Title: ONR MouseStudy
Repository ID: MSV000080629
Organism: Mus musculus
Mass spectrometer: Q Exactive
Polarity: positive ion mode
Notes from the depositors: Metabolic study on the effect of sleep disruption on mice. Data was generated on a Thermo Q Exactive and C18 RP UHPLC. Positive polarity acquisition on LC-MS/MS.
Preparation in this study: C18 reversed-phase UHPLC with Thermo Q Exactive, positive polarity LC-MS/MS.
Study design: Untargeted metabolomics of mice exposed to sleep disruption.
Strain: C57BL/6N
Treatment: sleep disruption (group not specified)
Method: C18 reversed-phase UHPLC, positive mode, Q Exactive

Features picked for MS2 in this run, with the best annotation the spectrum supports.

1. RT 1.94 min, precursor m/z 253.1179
{"productMz": [79.0544, 84.0809, 104.0342, 104.1070, 106.0651, 107.0491, 108.0524, 131.0491, 132.0526, 149.0597, 192.0655, 193.0690, 208.0956, 236.0911], "rel_int": [8, 6, 73, 5, 24, 100, 11, 30, 4, 10, 37, 7, 8, 4], "label": ["C6H7+", "C5H10N+", "C3H6NO3+", "", "C7H8N+", "C7H7O+", "", "C9H7O+", "", "C9H9O2+", "C10H10NO3+ (C2H7NO lost)", "", "C11H14NO3+ (CH3NO lost)", "C12H14NO4+ (NH3 lost)"]}
Interpretation: Likely formula C12H16N2O4 ([M+H]+, ion C12H17N2O4+).

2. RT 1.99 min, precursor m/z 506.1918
{"productMz": [119.0730, 134.0600, 136.0757, 146.0601, 176.0706, 252.1017, 254.1173, 269.1282, 270.1331, 298.1067, 315.1332, 316.1368, 461.1705, 478.1970], "rel_int": [30, 4, 22, 5, 4, 11, 19, 44, 7, 13, 100, 19, 7, 11], "label": ["C8H9N+•", "", "C8H10NO+", "C9H8NO+", "C10H10NO2+", "C16H14NO2+", "C16H16NO2+", "C16H17N2O2+", "", "C17H16NO4+", "C17H19N2O4+", "", "C26H25N2O6+ (CH3NO lost)", "C26H28N3O6+ (CO lost)"]}
Interpretation: Likely formula C27H27N3O7 ([M+H]+, ion C27H28N3O7+). Class: Carboxylic acids and derivatives.
Candidates for C27H27N3O7 [M+H]+, with the chance of each: NC1Cc2ccc(O)c(c2)Oc2ccc(cc2)CC(C(=O)O)NC(=O)C(Cc2ccc(O)cc2)NC1=O (in silico): 14% | NC1Cc2ccc(cc2)Oc2cc(ccc2O)CC(C(=O)O)N=C(O)C(Cc2ccc(O)cc2)N=C1O (in silico): 3% | something else: 83%

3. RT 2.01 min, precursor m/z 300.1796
{"productMz": [119.0854, 135.0803, 161.0961, 165.0910, 175.0753, 175.1115, 187.1116, 201.1272, 203.1065, 217.1224, 229.1222, 247.1326, 265.1430, 266.1464], "rel_int": [10, 19, 12, 10, 21, 11, 16, 14, 22, 12, 14, 45, 100, 20], "label": ["C9H11+", "C9H11O+", "C11H13O+", "C10H13O2+", "", "C12H15O+", "C13H15O+", "C14H17O+ (CH9NO4 lost)", "C13H15O2+ (C2H11NO3 lost)", "C14H17O2+ (CH9NO3 lost)", "C15H17O2+ (H9NO3 lost)", "C15H19O3+ (2 H2O + NH3 lost)", "C15H21O4+ (H2O + NH3 lost)", ""]}
Interpretation: Likely formula C15H22O5 ([M+NH4]+, ion C15H26NO5+).

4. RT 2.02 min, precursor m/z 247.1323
{"productMz": [95.0492, 105.0699, 119.0856, 123.0804, 131.0855, 133.1012, 145.1011, 147.1169, 175.1117, 193.1221, 199.1118, 201.1273, 229.1222, 247.1323], "rel_int": [41, 34, 31, 33, 31, 100, 27, 27, 36, 54, 43, 29, 31, 75], "label": ["C6H7O+", "C8H9+", "C9H11+", "C8H11O+", "C10H11+", "C10H13+", "C11H13+", "C11H15+", "C12H15O+ (C3H4O2 lost)", "C12H17O2+ (C3H2O lost)", "C14H15O+ (CH4O2 lost)", "C14H17O+ (CH2O2 lost)", "C15H17O2+ (H2O lost)", "C15H19O3+ (precursor)"]}
Interpretation: Ion formula C15H19O3+; adduct and structure open.

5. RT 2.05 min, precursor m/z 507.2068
{"productMz": [70.0655, 71.0688, 72.0810, 84.0445, 84.0810, 86.0966, 102.0550, 120.0809, 136.0758, 217.0821, 263.1388, 264.1421, 269.1284, 315.1334], "rel_int": [100, 5, 4, 8, 5, 9, 5, 5, 6, 7, 73, 14, 6, 11], "label": ["C4H8N+", "", "C4H10N+", "C4H6NO+", "C5H10N+", "C5H12N+", "C4H8NO2+", "C8H10N+", "C8H10NO+", "C8H13N2O5+", "C14H19N2O3+", "", "C16H17N2O2+", "C17H19N2O4+"]}
Interpretation: Likely formula C23H30N4O9 ([M+H]+, ion C23H31N4O9+). Class: Polypeptides.
Candidates for C23H30N4O9 [M+H]+, with the chance of each: NC(CC(=O)O)C(=O)NC(CCC(=O)O)C(=O)N1CCCC1C(=O)NC(Cc1ccccc1)C(=O)O (in silico): 19% | NC(CCC(=O)O)C(=O)NC(CC(=O)O)C(=O)N1CCCC1C(=O)NC(Cc1ccccc1)C(=O)O (in silico): 3% | something else: 78%

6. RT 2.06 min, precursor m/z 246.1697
{"productMz": [67.0546, 84.0809, 91.0543, 105.0699, 124.0870, 131.0856, 133.1012, 134.1045, 147.1168, 151.1118, 155.0703, 175.1118, 193.1223, 211.1328], "rel_int": [8, 7, 11, 8, 7, 10, 100, 11, 19, 38, 14, 15, 42, 29], "label": ["C5H7+", "", "C7H7+", "C8H9+", "", "C10H11+", "C10H13+", "", "C11H15+ (CH9NO4 lost)", "C10H15O+ (C2H9NO3 lost)", "", "C12H15O+ (H9NO3 lost)", "C12H17O2+ (2 H2O + NH3 lost)", "C12H19O3+ (H2O + NH3 lost)"]}
Interpretation: Likely formula C12H20O4 ([M+NH4]+, ion C12H24NO4+).
Candidates for C12H20O4 [M+NH4]+, with the chance of each: 11-hydroxy-9,10-dihydrojasmonic acid, CC(O)CCCC1C(=O)CCC1CC(=O)O: 19% | 12-hydroxy-9,10-dihydrojasmonic acid, O=C(O)CC1CCC(=O)C1CCCCCO: 3% | something else: 78%

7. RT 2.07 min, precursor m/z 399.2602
{"productMz": [70.0655, 71.0686, 72.0811, 84.0445, 84.0809, 86.0966, 110.0713, 116.0707, 120.0809, 157.1337, 191.1179, 215.1393, 216.1427], "rel_int": [75, 3, 7, 3, 8, 21, 3, 8, 9, 13, 4, 100, 12], "label": ["C4H8N+", "", "C4H10N+", "", "C5H10N+", "C5H12N+", "", "C5H10NO2+", "C8H10N+", "C8H17N2O+", "C11H15N2O+", "C10H19N2O3+", ""]}
Interpretation: Likely formula C19H34N4O5 ([M+H]+, ion C19H35N4O5+). Class: Polypeptides.
Candidates for C19H34N4O5 [M+H]+, with the chance of each: CCC(C)C(NC(=O)C(C)N)C(=O)N1CCCC1C(=O)NC(C(=O)O)C(C)C (in silico): 13% | something else: 87%

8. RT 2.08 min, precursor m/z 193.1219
{"productMz": [58.0656, 67.0546, 91.0543, 105.0699, 119.0857, 131.0855, 133.1012, 134.1045, 135.0440, 146.0601, 147.0636, 147.1169, 175.1117, 193.1222], "rel_int": [3, 3, 14, 10, 4, 10, 100, 11, 10, 26, 4, 8, 7, 15], "label": ["", "", "C7H7+", "C8H9+ (C4H8O2 lost)", "", "C10H11+ (C2H6O2 lost)", "C10H13+ (C2H4O2 lost)", "", "C8H7O2+ (C4H10 lost)", "", "", "C11H15+ (CH2O2 lost)", "C12H15O+ (H2O lost)", "C12H17O2+ (precursor)"]}
Interpretation: Ion formula C12H17O2+; adduct and structure open.
Candidates for C12H16O2 [M+H]+, with the chance of each: CC(=O)OC1CC2CC1C1CC=CC21: 21% | C=C(C)C1C=CC2(C)OC(=O)CC2C1: 6% | something else: 73%

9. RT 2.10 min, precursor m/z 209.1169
{"productMz": [71.0494, 79.0544, 93.0699, 105.0699, 107.0855, 121.0647, 121.1011, 131.0855, 145.1011, 149.0961, 153.0546, 163.1117, 191.1065, 209.1171], "rel_int": [20, 15, 19, 14, 34, 28, 23, 100, 36, 78, 12, 28, 36, 54], "label": ["C4H7O+", "C6H7+", "C7H9+", "C8H9+", "C8H11+", "C8H9O+ (C4H8O2 lost)", "", "C10H11+ (C2H6O3 lost)", "C11H13+ (CH2O2 + H2O lost)", "C10H13O+ (C2H4O2 lost)", "C8H9O3+ (C4H8 lost)", "C11H15O+ (CH2O2 lost)", "C12H15O2+ (H2O lost)", "C12H17O3+ (precursor)"]}
Interpretation: Ion formula C12H17O3+; adduct and structure open.

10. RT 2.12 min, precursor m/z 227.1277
{"productMz": [67.0546, 71.0494, 85.0649, 111.0440, 119.0855, 121.1011, 131.0855, 145.1012, 149.0961, 163.1118, 167.1067, 191.1065, 209.1172, 227.1278], "rel_int": [11, 13, 100, 11, 12, 13, 46, 22, 52, 22, 32, 57, 47, 19], "label": ["C5H7+", "C4H7O+", "C5H9O+", "C6H7O2+", "C9H11+", "", "C10H11+ (C2H8O4 lost)", "C11H13+ (CH6O4 lost)", "C10H13O+ (C2H6O3 lost)", "C11H15O+ (CH2O2 + H2O lost)", "C10H15O2+ (C2H4O2 lost)", "C12H15O2+ (2 H2O lost)", "C12H17O3+ (H2O lost)", "C12H19O4+ (precursor)"]}
Interpretation: Level 3: C12H18O4 | [M+H]+ | 12-hydroxyjasmonic acid or isomer | C(C=CCCO)C1C(=O)CCC1CC(=O)O. Compound class: Fatty Acyls.

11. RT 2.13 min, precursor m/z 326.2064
{"productMz": [70.0654, 84.0809, 85.0285, 86.0965, 95.0604, 110.0713, 152.0818, 156.0769, 198.0873, 238.1913, 280.2014, 284.1966, 308.1965, 326.2072], "rel_int": [7, 9, 12, 7, 11, 39, 20, 15, 10, 35, 20, 19, 6, 100], "label": ["C4H8N+", "C5H10N+", "C4H5O2+", "C5H12N+", "C5H7N2+", "C5H8N3+", "C7H10N3O+", "C6H10N3O2+", "C8H12N3O3+", "C13H24N3O+ (C3H4O3 lost)", "C15H26N3O2+ (CH2O2 lost)", "C14H26N3O3+ (C2H2O lost)", "C16H26N3O3+ (H2O lost)", "C16H28N3O4+ (precursor)"]}
Interpretation: Likely formula C16H27N3O4 ([M+H]+, ion C16H28N3O4+). Class: Carboxylic acids and derivatives.

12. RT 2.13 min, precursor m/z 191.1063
{"productMz": [91.0543, 105.0699, 119.0856, 131.0856, 132.0889, 145.1012, 146.0601, 147.0807, 149.0961, 163.0754, 167.9771, 172.0395, 173.0962, 191.1066], "rel_int": [10, 8, 10, 100, 12, 47, 40, 8, 13, 16, 7, 8, 17, 61], "label": ["C7H7+", "C8H9+ (C4H6O2 lost)", "C9H11+ (C3H4O2 lost)", "C10H11+ (C2H4O2 lost)", "", "C11H13+ (CH2O2 lost)", "", "C10H11O+ (C2H4O lost)", "C10H13O+ (C2H2O lost)", "C10H11O2+ (C2H4 lost)", "", "", "C12H13O+ (H2O lost)", "C12H15O2+ (precursor)"]}
Interpretation: Ion formula C12H15O2+; adduct and structure open. May be an in-source fragment.

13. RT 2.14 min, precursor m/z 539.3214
{"productMz": [98.0965, 112.1121, 116.0706, 129.1386, 147.0441, 155.1180, 191.0703, 204.1019, 247.1442, 248.1278, 269.1281, 319.2014, 375.2380, 539.3230], "rel_int": [16, 68, 17, 96, 71, 17, 86, 25, 20, 54, 30, 32, 18, 100], "label": ["C6H12N+", "C7H14N+", "C5H10NO2+", "C7H17N2+", "C9H7O2+", "C8H15N2O+", "C11H11O3+", "C12H14NO2+", "C14H19N2O2+", "C14H18NO3+", "C16H17N2O2+", "C18H27N2O3+", "C20H31N4O3+", "C30H43N4O5+ (precursor)"]}
Interpretation: Likely formula C30H42N4O5 ([M+H]+, ion C30H43N4O5+).
Candidates for C30H42N4O5 [M+H]+, with the chance of each: COc1ccc(C=CC(=O)N2CCCCNCCCNC(c3ccc(O)cc3)CC(=O)NCCC2)cc1OC (in silico): 13% | something else: 87%

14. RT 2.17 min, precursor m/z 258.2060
{"productMz": [70.0654, 81.0700, 95.0856, 222.1854, 223.1891, 240.1959, 241.1992, 258.2063], "rel_int": [3, 2, 2, 8, 1, 43, 8, 100], "label": ["C4H8N+", "", "", "C14H24NO+ (2 H2O lost)", "", "C14H26NO2+ (H2O lost)", "", "C14H28NO3+ (precursor)"]}
Interpretation: Likely formula C14H27NO3 ([M+H]+, ion C14H28NO3+).
Candidates for C14H27NO3 [M+H]+, with the chance of each: CC1NC(CCCCCCCC(=O)O)CCC1O: 21% | something else: 79%

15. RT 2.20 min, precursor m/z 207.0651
{"productMz": [91.0543, 95.0855, 119.0492, 120.0525, 123.0805, 147.0441, 148.0474, 157.0398, 175.0390, 176.0423, 179.0702, 188.0342, 192.0417, 207.0653], "rel_int": [31, 6, 73, 7, 3, 68, 7, 6, 100, 13, 6, 10, 9, 42], "label": ["C7H7+", "", "C8H7O+ (C3H4O3 lost)", "", "", "C9H7O2+ (C2H4O2 lost)", "", "", "C10H7O3+ (CH4O lost)", "", "C10H11O3+ (CO lost)", "", "", "C11H11O4+ (precursor)"]}
Interpretation: Ion formula C11H11O4+; adduct and structure open. Class: Cinnamic acids and derivatives.

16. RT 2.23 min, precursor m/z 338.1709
{"productMz": [119.0491, 147.0439, 149.1074, 175.0390, 181.0496, 191.1179, 192.1213, 207.0652, 233.1286, 254.1498, 273.0276, 278.1495, 291.0395, 296.1599], "rel_int": [4, 4, 5, 10, 6, 100, 12, 12, 4, 11, 5, 10, 4, 17], "label": ["C8H7O+", "C9H7O2+", "C9H13N2+", "C10H7O3+", "C9H9O4+", "C11H15N2O+", "", "C11H11O4+", "C13H17N2O2+", "C12H20N3O3+ (C4H4O2 lost)", "", "C14H20N3O3+ (C2H4O2 lost)", "", "C14H22N3O4+ (C2H2O lost)"]}
Interpretation: Ion formula C16H24N3O5+; adduct and structure open. Another ion of the same compound would help confirm this.

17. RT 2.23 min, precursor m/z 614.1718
{"productMz": [119.0492, 147.0440, 175.0390, 176.0423, 181.0494, 207.0652, 208.0685], "rel_int": [9, 12, 47, 5, 13, 100, 11], "label": ["C8H7O+", "C9H7O2+", "C10H7O3+", "", "C9H9O4+", "C11H11O4+", ""]}
Interpretation: Ion formula C26H32NO16+; adduct and structure open.

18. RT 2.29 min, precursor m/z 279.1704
{"productMz": [70.0654, 81.0336, 84.0809, 86.0965, 87.1000, 100.0757, 116.0707, 118.0862, 120.0808, 145.0280, 162.0552, 163.0390, 166.0864, 279.1700], "rel_int": [6, 4, 12, 100, 7, 4, 7, 19, 28, 5, 11, 70, 12, 26], "label": ["C4H8N+", "", "C5H10N+", "C5H12N+", "", "", "C5H10NO2+", "", "C8H10N+", "", "", "", "C9H12NO2+", "C15H23N2O3+ (precursor)"]}
Interpretation: Tentative: H-Leu-Phe-OH (C15H22N2O3, [M+H]+), CC(C)CC(N)C(=O)NC(Cc1ccccc1)C(=O)O, or a close isomer. Compound class: Organic acids and derivatives > Carboxylic acids and derivatives.

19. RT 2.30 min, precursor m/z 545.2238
{"productMz": [70.0654, 72.0811, 84.0445, 84.0808, 86.0965, 110.0713, 116.0706, 120.0808, 136.0757, 137.0794, 166.0865, 199.0713, 223.1076, 329.1485], "rel_int": [10, 8, 4, 5, 16, 5, 6, 15, 100, 7, 9, 6, 6, 9], "label": ["C4H8N+", "C4H10N+", "C4H6NO+", "C5H10N+", "C5H12N+", "C5H8N3+", "C5H10NO2+", "C8H10N+", "C8H10NO+", "", "C9H12NO2+", "C8H11N2O4+", "C11H15N2O3+", "C18H21N2O4+"]}
Interpretation: Likely formula C26H32N4O9 ([M+H]+, ion C26H33N4O9+). Class: Polypeptides.
Candidates for C26H32N4O9 [M+H]+, with the chance of each: NC(CCC(=O)O)C(=O)NC(CO)C(=O)NC(Cc1ccc(O)cc1)C(=O)NC(Cc1ccccc1)C(=O)O (in silico): 21% | something else: 79%

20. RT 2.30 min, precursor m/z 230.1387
{"productMz": [67.0546, 71.0495, 76.0396, 81.0701, 99.0804, 100.0838, 109.1012, 133.1012, 156.0655, 166.1225, 173.1173, 195.1380, 212.1281, 230.1392], "rel_int": [4, 8, 5, 21, 100, 7, 22, 8, 6, 4, 5, 4, 10, 15], "label": ["C5H7+", "C4H7O+", "C2H6NO2+", "C6H9+", "C6H11O+", "", "C8H13+", "C10H13+ (CH7NO4 lost)", "C7H10NO3+ (C4H10O lost)", "C10H16NO+ (CH2O2 + H2O lost)", "C9H17O3+ (C2H3NO lost)", "", "C11H18NO3+ (H2O lost)", "C11H20NO4+ (precursor)"]}
Interpretation: Ion formula C11H20NO4+; adduct and structure open. Class: Carboxylic acids and derivatives.

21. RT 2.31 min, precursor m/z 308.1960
{"productMz": [55.0548, 72.0811, 83.0857, 84.0809, 159.0840, 162.0220, 162.0549, 163.0391, 174.0398, 220.0970, 221.1004, 237.1236, 291.1696, 308.1963], "rel_int": [6, 62, 10, 6, 12, 13, 6, 39, 13, 100, 15, 12, 23, 39], "label": ["C4H7+", "C4H10N+", "C6H11+", "C5H10N+", "", "", "C9H8NO2+", "C9H7O3+", "", "C12H14NO3+ (C4H12N2 lost)", "", "C12H17N2O3+ (C4H9N lost)", "C16H23N2O3+ (NH3 lost)", "C16H26N3O3+ (precursor)"]}
Interpretation: Ion formula C16H26N3O3+; adduct and structure open.

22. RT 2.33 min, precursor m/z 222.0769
{"productMz": [58.0656, 91.0543, 119.0492, 135.0442, 162.0550, 163.0390, 163.0583, 178.1224, 190.0499, 222.0773], "rel_int": [5, 4, 5, 3, 100, 6, 11, 4, 11, 4], "label": ["C3H8N+", "C7H7+", "C8H7O+", "", "C9H8NO2+ (C2H4O2 lost)", "C9H7O3+ (C2H5NO lost)", "", "", "C10H8NO3+ (CH4O lost)", "C11H12NO4+ (precursor)"]}
Interpretation: Likely formula C11H11NO4 ([M+H]+, ion C11H12NO4+).
Candidates for C11H11NO4 [M+H]+, with the chance of each: Methyl 5-hydroxyoxindole-3-acetate, COC(=O)CC1C(=O)Nc2ccc(O)cc21: 12% | something else: 88%

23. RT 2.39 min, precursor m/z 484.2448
{"productMz": [70.0655, 72.0811, 86.0965, 145.0285, 163.0391, 177.0547, 220.0970, 234.1126, 251.1388, 305.1849, 308.1961, 322.2122, 323.2155, 484.2438], "rel_int": [14, 42, 20, 24, 35, 100, 39, 81, 11, 18, 27, 59, 12, 40], "label": ["C4H8N+", "C4H10N+", "C5H12N+", "C9H5O2+", "C9H7O3+", "C10H9O3+", "C12H14NO3+", "C13H16NO3+", "C13H19N2O3+", "C17H25N2O3+", "C16H26N3O3+", "C17H28N3O3+", "", "C26H34N3O6+ (precursor)"]}
Interpretation: Ion formula C26H34N3O6+; adduct and structure open.

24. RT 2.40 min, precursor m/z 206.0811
{"productMz": [91.0543, 118.0651, 119.0492, 130.0651, 132.0808, 144.0808, 146.0600, 147.0441, 160.0758, 170.0600, 175.0390, 188.0705, 189.0741, 206.0812], "rel_int": [23, 88, 54, 67, 18, 16, 71, 51, 99, 38, 76, 100, 14, 57], "label": ["", "C8H8N+ (C3H4O3 lost)", "", "C9H8N+ (C2H4O3 lost)", "C9H10N+ (C2H2O3 lost)", "C10H10N+ (CH2O3 lost)", "C9H8NO+ (C2H4O2 lost)", "", "C10H10NO+ (CH2O2 lost)", "C11H8NO+ (2 H2O lost)", "", "C11H10NO2+ (H2O lost)", "", "C11H12NO3+ (precursor)"]}
Interpretation: C11H11NO3, [M+H]+: Indolelactic acid or an isomer (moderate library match). O=C(O)C(O)Cc1c[nH]c2ccccc12. (Organoheterocyclic compounds > Indoles and derivatives)

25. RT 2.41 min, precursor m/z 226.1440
{"productMz": [67.0546, 69.0702, 76.0395, 81.0700, 109.1012, 110.1045, 123.1168, 151.1117, 158.0812, 170.0812, 175.0389, 180.1382, 207.0652, 226.1438], "rel_int": [9, 10, 38, 12, 100, 9, 33, 12, 8, 7, 9, 15, 10, 15], "label": ["C5H7+", "C5H9+", "C2H6NO2+", "C6H9+", "C8H13+", "", "C9H15+", "C10H15O+ (C2H5NO2 lost)", "C7H12NO3+ (C5H8 lost)", "C8H12NO3+ (C4H8 lost)", "", "C11H18NO+ (CH2O2 lost)", "", "C12H20NO3+ (precursor)"]}
Interpretation: Ion formula C12H20NO3+; adduct and structure open. Class: Carboxylic acids and derivatives.

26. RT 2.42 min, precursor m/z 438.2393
{"productMz": [70.0655, 72.0811, 86.0965, 132.0655, 147.0440, 201.0545, 204.1020, 205.1055, 221.1288, 245.1496, 275.1744, 292.2014, 293.2049, 438.2393], "rel_int": [13, 41, 22, 16, 100, 11, 97, 12, 14, 14, 26, 72, 14, 40], "label": ["", "C4H10N+", "", "", "C9H7O2+", "", "C12H14NO2+", "", "C12H17N2O2+", "", "C16H23N2O2+", "C16H26N3O2+", "", "C25H32N3O4+ (precursor)"]}
Interpretation: Level 3: C25H31N3O4 | [M+H]+ | Dicoumaroyl Spermidine or isomer | O=C(C=Cc1ccc(O)cc1)NCCCCNCCCNC(=O)C=Cc1ccc(O)cc1. Compound class: Benzenoids / Benzene and substituted derivatives.

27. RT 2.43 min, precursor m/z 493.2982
{"productMz": [70.0654, 72.0811, 84.0447, 84.0809, 86.0965, 116.0705, 120.0808, 130.0500, 155.1181, 171.1493, 182.0814, 199.1442, 265.0851, 295.1647], "rel_int": [21, 57, 9, 17, 100, 11, 12, 9, 12, 43, 14, 42, 15, 32], "label": ["C4H8N+", "C4H10N+", "C4H6NO+", "C5H10N+", "C5H12N+", "C5H10NO2+", "C8H10N+", "C5H8NO3+", "C8H15N2O+", "C9H19N2O+", "C9H12NO3+", "C10H19N2O2+", "C17H13O3+", "C15H23N2O4+"]}
Interpretation: Likely formula C25H40N4O6 ([M+H]+, ion C25H41N4O6+). Class: Polypeptides.
Candidates for C25H40N4O6 [M+H]+, with the chance of each: CCC(C)C(NC(=O)C(NC(=O)C(N)C(C)C)C(C)C)C(=O)NC(Cc1ccc(O)cc1)C(=O)O (in silico): 13% | CC(C)CC(NC(=O)C(NC(=O)C(N)C(C)C)C(C)C)C(=O)NC(Cc1ccc(O)cc1)C(=O)O (in silico): 4% | something else: 83%

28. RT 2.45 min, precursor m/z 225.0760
{"productMz": [91.0543, 109.1012, 119.0492, 120.0525, 147.0441, 148.0473, 175.0391, 176.0424, 192.0416, 207.0653, 208.0686], "rel_int": [10, 6, 32, 3, 34, 4, 84, 10, 19, 100, 13], "label": ["C7H7+ benzyl/tropylium", "", "C8H7O+", "", "C9H7O2+ coumaroyl acylium", "", "C10H7O3+ (CH6O2 lost)", "", "C10H8O4+•", "C11H11O4+ (H2O lost)", ""]}
Interpretation: Level 2: Sinapic acid | C11H12O5 | [M+H]+ | COc1cc(C=CC(=O)O)cc(OC)c1O. Belongs to Phenylpropanoids and polyketides / Cinnamic acids and derivatives.

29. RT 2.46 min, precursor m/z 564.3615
{"productMz": [70.0655, 72.0811, 84.0809, 86.0965, 87.0442, 89.0598, 110.0714, 116.0707, 120.0805, 130.0499, 131.0705, 133.0859, 177.1125, 447.3462], "rel_int": [14, 9, 9, 16, 12, 100, 6, 7, 5, 5, 4, 60, 15, 4], "label": ["", "", "", "", "C4H7O2+", "C4H9O2+", "", "", "", "", "C6H11O3+", "C6H13O3+", "C8H17O4+", ""]}
Interpretation: Ion formula C24H54NO13+; adduct and structure open. Class: Organooxygen compounds.

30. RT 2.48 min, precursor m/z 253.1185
{"productMz": [72.0811, 114.0914, 120.0808, 122.0965, 139.1230, 148.0756, 165.1023, 175.0867, 181.1336, 182.0468, 191.0521, 193.0973, 194.1005, 200.0575], "rel_int": [17, 20, 7, 32, 19, 11, 27, 7, 60, 9, 21, 100, 11, 7], "label": ["C4H10N+", "C6H12NO+", "C8H10N+", "C8H12N+", "C8H15N2+", "C9H10NO+", "C9H13N2O+ (C3H4O3 lost)", "C10H11N2O+ (C2H6O3 lost)", "C10H17N2O+ (C2O3 lost)", "", "", "C10H13N2O2+ (C2H4O2 lost)", "", ""]}
Interpretation: Likely formula C12H16N2O4 ([M+H]+, ion C12H17N2O4+).
Candidates for C12H16N2O4 [M+H]+, with the chance of each: CC(=O)NCCCCn1c(C=O)ccc1C(=O)O (in silico): 22% | something else: 78%

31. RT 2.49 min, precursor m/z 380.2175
{"productMz": [70.0656, 74.0604, 84.0445, 84.0809, 86.0966, 101.0711, 120.0808, 143.1178, 166.0863, 187.1442, 188.1478, 215.1392, 271.1438, 299.1383], "rel_int": [7, 7, 4, 10, 27, 15, 10, 6, 8, 100, 11, 22, 4, 33], "label": ["C4H8N+", "C3H8NO+", "C4H6NO+", "C5H10N+", "C5H12N+", "C4H9N2O+", "C8H10N+", "C7H15N2O+", "C9H12NO2+", "C9H19N2O2+", "", "C10H19N2O3+", "C16H19N2O2+", "C17H19N2O3+ (C2H11NO2 lost)"]}
Interpretation: Likely formula C19H29N3O5 ([M+H]+, ion C19H30N3O5+). Class: Polypeptides.
Candidates for C19H29N3O5 [M+H]+, with the chance of each: Thr-Ile-Phe, CCC(C)C(NC(=O)C(N)C(C)O)C(=O)NC(Cc1ccccc1)C(=O)O: 44% | Thr-Leu-Phe, CC(C)CC(NC(=O)C(N)C(C)O)C(=O)NC(Cc1ccccc1)C(=O)O: 7% | something else: 49%

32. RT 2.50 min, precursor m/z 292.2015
{"productMz": [72.0811, 147.0441, 148.0473, 204.1021, 205.1055, 221.1292, 275.0548, 275.1752, 276.1785, 292.2016], "rel_int": [49, 36, 4, 100, 13, 11, 7, 25, 6, 40], "label": ["C4H10N+", "C9H7O2+", "", "C12H14NO2+ (C4H12N2 lost)", "", "C12H17N2O2+ (C4H9N lost)", "", "C16H23N2O2+ (NH3 lost)", "", "C16H26N3O2+ (precursor)"]}
Interpretation: Level 3: related to the [M+H]+ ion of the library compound, NCCCCNCCCNC(=O)C=Cc1ccccc1, with +O (+15.9949 Da). That gives C16H25N3O2 ([M+H]+). Reads as an extra oxygen (hydroxylated or oxidized form).

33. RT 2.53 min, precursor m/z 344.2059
{"productMz": [70.0655, 72.0812, 81.0702, 84.0810, 85.0286, 86.0966, 95.0856, 116.0707, 119.0856, 137.0963, 140.0707, 204.0658, 327.0978, 344.2088], "rel_int": [53, 46, 34, 43, 61, 95, 45, 36, 27, 27, 39, 100, 44, 63], "label": ["C4H8N+", "C4H10N+", "C6H9+", "C5H10N+", "C4H5O2+", "C5H12N+", "C7H11+", "C5H10NO2+", "C9H11+", "C9H13O+", "C7H10NO2+", "", "", "C17H30NO6+ (precursor)"]}
Interpretation: [M+H]+ of CAR 10:2;O2, C17H29NO6 (rule-based lipid annotation). The places of the oxygens and of any double bond are not determined.
